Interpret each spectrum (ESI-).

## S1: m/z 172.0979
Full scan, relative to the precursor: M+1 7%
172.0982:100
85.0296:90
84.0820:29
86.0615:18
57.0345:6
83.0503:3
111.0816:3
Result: Ion formula C8H14NO3-; adduct and structure open. tR 21.4 min. CE 37.
Peak formulas, by exact mass: 57.0345 = C3H5O-; 84.0820 = C5H10N-; 85.0296 = C4H5O2-; 86.0615 = C4H8NO-; 172.0982 = C8H14NO3- (precursor)

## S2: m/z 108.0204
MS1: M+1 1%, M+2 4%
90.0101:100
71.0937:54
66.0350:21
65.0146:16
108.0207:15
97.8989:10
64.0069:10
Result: C4H2N3O-; most likely C4H3N3O as [M-H]-. No structure assigned. tR 21.4 min. CE 37.
Chance of each structure for C4H3N3O [M-H]-: 2-[amino(hydroxy)methylidene]propanedinitrile, N#CC(C#N)=C(N)O: 20%; N#CCC(C#N)=NO (in silico): 11%; 2-[(hydroxyamino)methylidene]propanedinitrile, N#CC(C#N)=CNO: 7%; not listed: 62%
Peak formulas, by exact mass: 65.0146 = C3HN2-; 90.0101 = C4N3-; 108.0207 = C4H2N3O- (precursor)

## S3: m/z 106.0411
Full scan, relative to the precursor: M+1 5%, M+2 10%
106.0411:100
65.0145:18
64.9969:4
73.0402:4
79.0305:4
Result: C5H4N3-; most likely C5H5N3 as [M-H]-. No structure assigned. tR 21.4 min. CE 37.
Chance of each structure for C5H5N3 [M-H]-: 2-ethanimidoylpropanedinitrile, CC(=N)C(C#N)C#N: 12%; 5-methyl-1H-pyrazole-3-carbonitrile, Cc1cc(C#N)n[nH]1: 4%; not listed: 84%
Peak formulas, by exact mass: 65.0145 = C3HN2-; 79.0305 = C4H3N2-; 106.0411 = C5H4N3- (precursor)

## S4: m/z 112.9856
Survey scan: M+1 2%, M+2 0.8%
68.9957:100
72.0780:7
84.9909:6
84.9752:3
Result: C2F3O2-; most likely C2HF3O2 as [M-H]-. No structure assigned. tR 21.5 min. CE 37.
Chance of each structure for C2HF3O2 [M-H]-: Trifluoroacetic acid, O=C(O)C(F)(F)F: 49%; 2,2-difluoro-2-hydroxyacetyl fluoride, O=C(F)C(O)(F)F: 8%; not listed: 43%
Peak formulas, by exact mass: 68.9957 = CF3-; 84.9909 = CF3O-

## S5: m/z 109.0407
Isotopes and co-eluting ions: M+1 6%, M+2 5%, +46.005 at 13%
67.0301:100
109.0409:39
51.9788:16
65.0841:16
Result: C5H5N2O-; most likely C5H6N2O as [M-H]-. No structure assigned. tR 21.5 min. CE 37.
Chance of each structure for C5H6N2O [M-H]-: 1-Acetylimidazole, CC(=O)n1ccnc1: 34%; not listed: 66%
Peak formulas, by exact mass: 67.0301 = C3H3N2-; 109.0409 = C5H5N2O- (precursor)

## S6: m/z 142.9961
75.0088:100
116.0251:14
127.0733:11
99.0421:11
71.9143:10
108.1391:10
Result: No confident match or formula. tR 21.6 min. CE 37.

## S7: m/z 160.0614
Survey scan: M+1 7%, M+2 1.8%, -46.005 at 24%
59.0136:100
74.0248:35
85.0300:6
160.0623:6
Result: Ion formula C6H10NO4-; adduct and structure open. tR 21.6 min. CE 37.
Peak formulas, by exact mass: 59.0136 = C2H3O2-; 74.0248 = C2H4NO2-; 85.0300 = C4H5O2-; 160.0623 = C6H10NO4- (precursor)

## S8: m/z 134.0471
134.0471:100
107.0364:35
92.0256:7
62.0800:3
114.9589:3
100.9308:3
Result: Ion formula C5H4N5-; adduct and structure open. tR 21.7 min. CE 37.
Peak formulas, by exact mass: 92.0256 = C4H2N3-; 107.0364 = C4H3N4-; 134.0471 = C5H4N5- (precursor)

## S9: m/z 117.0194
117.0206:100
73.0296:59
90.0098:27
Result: Ion formula C4H5O4-; adduct and structure open. tR 21.7 min. CE 37.
Peak formulas, by exact mass: 73.0296 = C3H5O2-; 117.0206 = C4H5O4- (precursor)

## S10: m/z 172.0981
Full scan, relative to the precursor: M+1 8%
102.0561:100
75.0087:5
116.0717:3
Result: C8H14NO3-; most likely C8H15NO3 as [M-H]-. No structure assigned. Likely class: Carboxylic acids and derivatives. tR 21.7 min. CE 37.
Peak formulas, by exact mass: 75.0087 = C2H3O3-; 102.0561 = C4H8NO2-

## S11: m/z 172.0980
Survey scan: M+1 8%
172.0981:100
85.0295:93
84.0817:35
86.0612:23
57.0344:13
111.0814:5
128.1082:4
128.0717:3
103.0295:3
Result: Ion formula C8H14NO3-; adduct and structure open. tR 21.8 min. CE 37.
Peak formulas, by exact mass: 57.0344 = C3H5O-; 84.0817 = C5H10N-; 85.0295 = C4H5O2-; 86.0612 = C4H8NO-; 111.0814 = C7H11O-; 172.0981 = C8H14NO3- (precursor)

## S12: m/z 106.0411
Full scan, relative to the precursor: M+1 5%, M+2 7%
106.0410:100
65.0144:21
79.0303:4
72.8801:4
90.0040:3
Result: C5H4N3-; most likely C5H5N3 as [M-H]-. No structure assigned. tR 21.9 min. CE 37.
Chance of each structure for C5H5N3 [M-H]-: 2-ethanimidoylpropanedinitrile, CC(=N)C(C#N)C#N: 13%; 5-methyl-1H-pyrazole-3-carbonitrile, Cc1cc(C#N)n[nH]1: 3%; 5-methylpyrazole-1-carbonitrile, Cc1ccnn1C#N: 3%; not listed: 81%
Peak formulas, by exact mass: 65.0144 = C3HN2-; 79.0303 = C4H3N2-; 106.0410 = C5H4N3- (precursor)

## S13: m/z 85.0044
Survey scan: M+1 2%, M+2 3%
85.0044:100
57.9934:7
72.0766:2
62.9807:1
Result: C2HN2O2-; most likely C2H2N2O2 as [M-H]-. No structure assigned. tR 21.9 min. CE 37.
Peak formulas, by exact mass: 57.9934 = CNO2-; 85.0044 = C2HN2O2- (precursor)

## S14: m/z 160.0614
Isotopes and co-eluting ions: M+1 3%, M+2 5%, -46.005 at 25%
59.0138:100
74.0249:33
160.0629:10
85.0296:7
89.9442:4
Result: Ion formula C6H10NO4-; adduct and structure open. tR 22.0 min. CE 37.
Peak formulas, by exact mass: 59.0138 = C2H3O2-; 74.0249 = C2H4NO2-; 85.0296 = C4H5O2-; 160.0629 = C6H10NO4- (precursor)

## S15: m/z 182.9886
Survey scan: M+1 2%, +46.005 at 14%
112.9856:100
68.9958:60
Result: Ion formula C3HF6O2-; adduct and structure open. tR 22.0 min. CE 37.
Peak formulas, by exact mass: 68.9958 = CF3-; 112.9856 = C2F3O2-

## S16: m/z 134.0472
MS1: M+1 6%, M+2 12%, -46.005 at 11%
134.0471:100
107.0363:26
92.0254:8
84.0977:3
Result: Ion formula C5H4N5-; adduct and structure open. tR 22.1 min. CE 37.
Peak formulas, by exact mass: 92.0254 = C4H2N3-; 107.0363 = C4H3N4-; 134.0471 = C5H4N5- (precursor)

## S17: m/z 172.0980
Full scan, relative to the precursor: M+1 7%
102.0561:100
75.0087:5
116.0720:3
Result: C8H14NO3-; most likely C8H15NO3 as [M-H]-. No structure assigned. Likely class: Carboxylic acids and derivatives. tR 22.1 min. CE 37.
Peak formulas, by exact mass: 75.0087 = C2H3O3-; 102.0561 = C4H8NO2-

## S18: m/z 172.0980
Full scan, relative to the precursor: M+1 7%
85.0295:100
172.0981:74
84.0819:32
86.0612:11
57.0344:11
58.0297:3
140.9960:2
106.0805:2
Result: C8H14NO3-; most likely C8H15NO3 as [M-H]-. No structure assigned. tR 22.2 min. CE 37.
Chance of each structure for C8H15NO3 [M-H]-: CC(C)(C(=O)O)N1CCOCC1: 33%; not listed: 67%
Peak formulas, by exact mass: 57.0344 = C3H5O-; 84.0819 = C5H10N-; 85.0295 = C4H5O2-; 86.0612 = C4H8NO-; 172.0981 = C8H14NO3- (precursor)

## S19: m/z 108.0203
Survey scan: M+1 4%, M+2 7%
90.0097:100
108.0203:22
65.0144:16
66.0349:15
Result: C4H2N3O-; most likely C4H3N3O as [M-H]-. No structure assigned. tR 22.3 min. CE 37.
Chance of each structure for C4H3N3O [M-H]-: 2-[amino(hydroxy)methylidene]propanedinitrile, N#CC(C#N)=C(N)O: 20%; N#CCC(C#N)=NO (in silico): 11%; 2-[(hydroxyamino)methylidene]propanedinitrile, N#CC(C#N)=CNO: 7%; not listed: 62%
Peak formulas, by exact mass: 65.0144 = C3HN2-; 90.0097 = C4N3-; 108.0203 = C4H2N3O- (precursor)

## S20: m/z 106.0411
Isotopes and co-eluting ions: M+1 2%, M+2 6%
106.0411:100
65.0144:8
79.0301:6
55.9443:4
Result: C5H4N3-; most likely C5H5N3 as [M-H]-. No structure assigned. tR 22.3 min. CE 37.
Peak formulas, by exact mass: 65.0144 = C3HN2-; 79.0301 = C4H3N2-; 106.0411 = C5H4N3- (precursor)

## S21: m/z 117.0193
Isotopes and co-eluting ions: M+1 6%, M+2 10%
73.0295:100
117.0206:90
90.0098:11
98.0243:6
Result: C4H5O4-; most likely C4H6O4 as [M-H]-. No structure assigned. tR 22.3 min. CE 37.
Chance of each structure for C4H6O4 [M-H]-: Succinic acid, O=C(O)CCC(=O)O: 16%; CC(O)C(=O)C(=O)O: 8%; Methylmalonic acid, CC(C(=O)O)C(=O)O: 3%; not listed: 73%
Peak formulas, by exact mass: 73.0295 = C3H5O2-; 117.0206 = C4H5O4- (precursor)

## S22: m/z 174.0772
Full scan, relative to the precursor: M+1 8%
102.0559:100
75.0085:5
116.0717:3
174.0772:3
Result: C7H12NO4-; most likely C7H13NO4 as [M-H]-. No structure assigned. Likely class: Carboxylic acids and derivatives. tR 22.5 min. CE 37.
Peak formulas, by exact mass: 75.0085 = C2H3O3-; 102.0559 = C4H8NO2-; 174.0772 = C7H12NO4- (precursor)

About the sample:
Organism or sample type: Mus musculus
MS platform: Thermo Q Exactive Plus Orbitrap
Material: primary hepatocytes
Time: 60 min after glutamine
Genotype: GLS2 knockout
Treatment: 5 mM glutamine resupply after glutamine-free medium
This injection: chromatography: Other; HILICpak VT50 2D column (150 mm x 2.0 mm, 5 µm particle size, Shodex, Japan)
Dataset: GLS2KO vs WT mouse hepatocytes
